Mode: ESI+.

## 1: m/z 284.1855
97.0653;21.7 = C6H9O+ (loss of C9H17NO3)
110.0963;20.4 = C7H12N+ (loss of C8H14O4)
111.0799;17.3 = C7H11O+ (loss of C8H15NO3)
112.0835;9.0
121.0632;7.0
128.1079;11.9 = C7H14NO+ (loss of C8H12O3)
138.0914;56.6 = C8H12NO+ (loss of C7H14O3)
139.0768;20.6 = C8H11O2+ (loss of C7H15NO2)
144.0788;5.5
154.1266;4.8
155.0525;7.8
156.1018;100.0 = C8H14NO2+ (loss of C7H12O2)
157.0859;36.7 = C8H13O3+ (loss of C7H13NO)
157.1060;6.2
158.1053;4.9
174.1118;20.9
180.0853;8.3
204.1020;14.1 = C12H14NO2+ (loss of C3H12O2)
224.1693;7.6
266.1750;39.6 = C15H24NO3+ (loss of H2O)
267.1778;4.7
284.1852;58.9 = precursor
Identity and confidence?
Composition C15H26NO4+; not identified further. It comes off at 2.9 min.

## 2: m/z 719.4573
138.0916;9.4 = C8H12NO+
140.1064;4.6
154.1226;13.7 = C9H16NO+
155.1246;3.0
156.1019;3.4 = C8H14NO2+
170.1181;6.8 = C9H16NO2+
172.1344;5.0 = C9H18NO2+
185.1634;4.5
186.1483;6.0
296.1853;5.8
304.1548;12.2 = C17H22NO4+
305.1554;3.2
310.2003;7.9
322.1636;8.6
336.1808;37.4 = C18H26NO5+
337.1826;7.8
444.2373;17.4
445.2390;5.4
458.2531;12.2
459.2558;4.5
503.2735;5.4
507.3078;6.5 = C27H43N2O7+
521.3223;5.5
539.3777;8.1
540.3835;3.7
687.4304;17.8 = C37H59N4O8+ (loss of CH4O)
688.4351;7.9
719.4591;100.0 = precursor
What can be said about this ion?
C38H63N4O9+; most likely C38H62N4O9 as [M+H]+. No structure assigned. Likely class: Peptidomimetics. It comes off at 3.0 min.

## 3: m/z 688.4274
100.1125;42.2 = C6H14N+
120.0795;2.4
130.0859;12.8 = C6H12NO2+
134.0968;3.2 = C9H12N+
146.1175;8.4 = C7H16NO2+
165.0860;3.7
168.1007;4.3 = C7H12N4O+•
170.1233;2.6
177.1021;4.0 = C10H13N2O+
180.0991;2.4 = C5H14N3O4+
267.1668;4.4 = C9H23N4O5+
327.2636;16.4
338.2624;2.5
355.2579;6.1
356.2617;4.4 = C23H34NO2+
412.2828;18.1 = C21H38N3O5+
413.2787;5.3
423.1770;2.7 = C20H27N2O8+
449.2109;3.7
473.1974;5.6
474.1973;2.6 = C22H28N5O7+
531.3573;3.5
532.3483;3.5
559.3489;14.5 = C30H47N4O6+ (loss of C6H11NO2)
560.3538;5.1
623.3446;4.9
686.3271;11.5
688.4279;100.0 = precursor
Best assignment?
C36H58N5O8+; most likely C36H57N5O8 as [M+H]+. No structure assigned. It comes off at 3.1 min.

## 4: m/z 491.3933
91.0542;10.1 = C7H7+
95.0852;12.3 = C7H11+
105.0685;7.8
107.0844;9.6
109.1017;18.1 = C8H13+
119.0844;8.4
121.1016;24.8 = C9H13+
133.1010;9.7 = C10H13+
135.1173;21.8 = C10H15+
147.1165;7.8 = C11H15+
149.1330;12.6 = C11H17+
161.1322;7.9 = C12H17+
163.1464;9.0
175.1470;10.1
279.1968;8.3
307.2313;8.3
373.3460;8.8 = C26H45O+ (loss of CH10O6)
391.3548;16.8
392.3661;8.2
416.3019;12.3
417.2982;7.5
419.3511;50.5 = C27H47O3+ (loss of H8O4)
420.3563;11.5
437.3614;100.0 = C27H49O4+ (loss of 3 H2O)
438.3644;31.2
455.3729;20.3 = C27H51O5+ (loss of 2 H2O)
456.3721;8.4
473.3777;8.3
Annotation?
C27H55O7+; most likely C27H54O7 as [M+H]+. No structure assigned. It comes off at 3.4 min.

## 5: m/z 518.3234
104.1068;9.5 = C5H14NO+
124.9990;16.2
128.0722;3.8
166.0591;5.2
184.0741;70.3 = C5H15NO4P+
185.0846;6.4
186.0750;5.4
236.1528;5.4
271.2601;11.5
272.2633;3.5
275.1391;15.0
289.2733;17.7 = C17H37O3+
290.2776;19.1
500.3095;13.4
518.3231;100.0 = precursor
What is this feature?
lysophosphatidylcholine; LPC 18:3; C26H48NO7P; [M+H]+. It comes off at 4.0 min.

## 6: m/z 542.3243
104.1072;23.3 = C5H14NO+
124.9998;11.6 = C2H6O4P+
166.0635;4.8 = C5H13NO3P+
184.0739;88.3 = C5H15NO4P+
185.0751;6.1
524.3118;3.6 = C28H47NO6P+ (loss of H2O)
542.3244;100.0 = precursor
What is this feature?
lysophosphatidylcholine; LPC 20:5; C28H48NO7P; [M+H]+. The chain is known only by its carbons and double bonds. It comes off at 4.0 min.

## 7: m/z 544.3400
104.1073;10.7 = C5H14NO+
125.0003;5.2 = C2H6O4P+
166.0628;4.4 = C5H13NO3P+
184.0738;68.6 = C5H15NO4P+
185.0754;5.6
526.3293;2.9 = C28H49NO6P+ (loss of H2O)
527.3309;2.8
544.3400;100.0
Best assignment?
LPC 20:4, C28H50NO7P, [M+H]+; lysophosphatidylcholine by its class-specific fragments. It comes off at 4.6 min.

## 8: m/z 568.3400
104.1077;17.9 = C5H14NO+
124.9998;13.8 = C2H6O4P+
184.0743;100.0 = C5H15NO4P+
185.0762;6.3
550.3286;4.8 = C30H49NO6P+ (loss of H2O)
568.3400;79.5 = precursor
Best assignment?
lysophosphatidylcholine; LPC 22:6; C30H50NO7P; [M+H]+. It comes off at 4.6 min.

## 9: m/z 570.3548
104.1068;32.9 = C5H14NO+
105.1110;8.0
124.9980;15.9
149.1044;3.6
166.0631;4.8 = C5H13NO3P+
184.0731;100.0 = C5H15NO4P+
185.0762;5.1
186.0749;3.2
313.2704;5.1
331.2821;6.2
454.2044;4.6
539.2870;4.1
552.3401;3.7
555.4090;3.8
568.3342;14.3
570.3542;96.5 = precursor
Annotation?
lysophosphatidylcholine; LPC 22:5; C30H52NO7P; [M+H]+. The chain is known only by its carbons and double bonds. It comes off at 5.0 min.

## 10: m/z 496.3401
104.1078;18.8 = C5H14NO+
124.9996;11.0 = C2H6O4P+
166.0625;3.1
184.0738;93.2 = C5H15NO4P+
185.0755;5.9
478.3279;6.9 = C24H49NO6P+ (loss of H2O)
496.3399;100.0 = precursor
Annotation?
Lipid: LPC 16:0 (C24H50NO7P, [M+H]+). It comes off at 5.1 min.

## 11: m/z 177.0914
91.0528;7.7
115.0530;13.9
116.0619;21.1 = C9H8+•
117.0684;5.4
119.0495;6.3 = C8H7O+ (loss of C3H6O)
119.0832;6.8
121.0646;25.1 = C8H9O+ (loss of C3H4O)
122.0664;6.9
127.0574;5.4
128.0617;20.1 = C10H8+•
129.0713;8.3 = C10H9+ (loss of CH4O2)
131.0507;4.0
132.0702;6.1
134.0723;6.0 = C9H10O+•
135.0476;4.2
144.0565;44.1 = C10H8O+•
145.0632;9.2
146.0735;6.6 = C10H10O+•
147.0437;41.0 = C9H7O2+ (loss of C2H6)
148.0490;10.7
149.0619;7.8
149.0981;14.7
155.0604;5.6
159.0803;45.7 = C11H11O+ (loss of H2O)
160.0818;7.5
161.0605;7.9 = C10H9O2+ (loss of CH4)
162.0679;21.7 = C10H10O2+•
177.0911;100.0 = precursor
Best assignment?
Composition C11H13O2+; not identified further. It comes off at 5.2 min.

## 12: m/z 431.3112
106.0496;16.1 = C3H8NO3+
109.0995;7.4
111.1189;4.9
116.0319;5.6
125.0322;5.2
135.1178;5.1 = C10H15+
145.0613;18.2 = C5H9N2O3+
163.0717;14.5 = C5H11N2O4+
166.0870;5.9 = C9H12NO2+
177.1103;6.5
233.2266;7.0 = C17H29+ (loss of C5H14N2O6)
251.2382;9.9 = C17H31O+ (loss of C5H12N2O5)
280.2663;5.2
298.2730;14.5 = C18H36NO2+ (loss of C4H7NO4)
308.2637;5.5
326.2686;100.0 = C19H36NO3+ (loss of C3H7NO3)
327.2713;14.1
328.2767;3.0
395.2877;12.0
413.3000;47.9 = C22H41N2O5+ (loss of H2O)
414.3019;8.5
415.3031;3.3
431.3076;3.3
Best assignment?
C22H43N2O6+; most likely C22H42N2O6 as [M+H]+. No structure assigned. Likely class: Carboxylic acids and derivatives. It comes off at 5.3 min.
Structure candidates for C22H42N2O6 [M+H]+, most likely first: N-3-hydroxy-13-methyl-hexadecanoyl glycyl-serine, CC(C)CCCCCCCCCCCC(O)CC(=O)NCC(=O)NC(CO)C(=O)O (0.46) | CCCCCCCCCCCCCCC(O)CC(=O)NCC(=O)NC(CO)C(=O)O (in silico) (0.04) | other (0.50)

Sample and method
Organism: Cyanobacteria
MS platform: maXis
Title: Cyanobacteria Plate 32 33 34
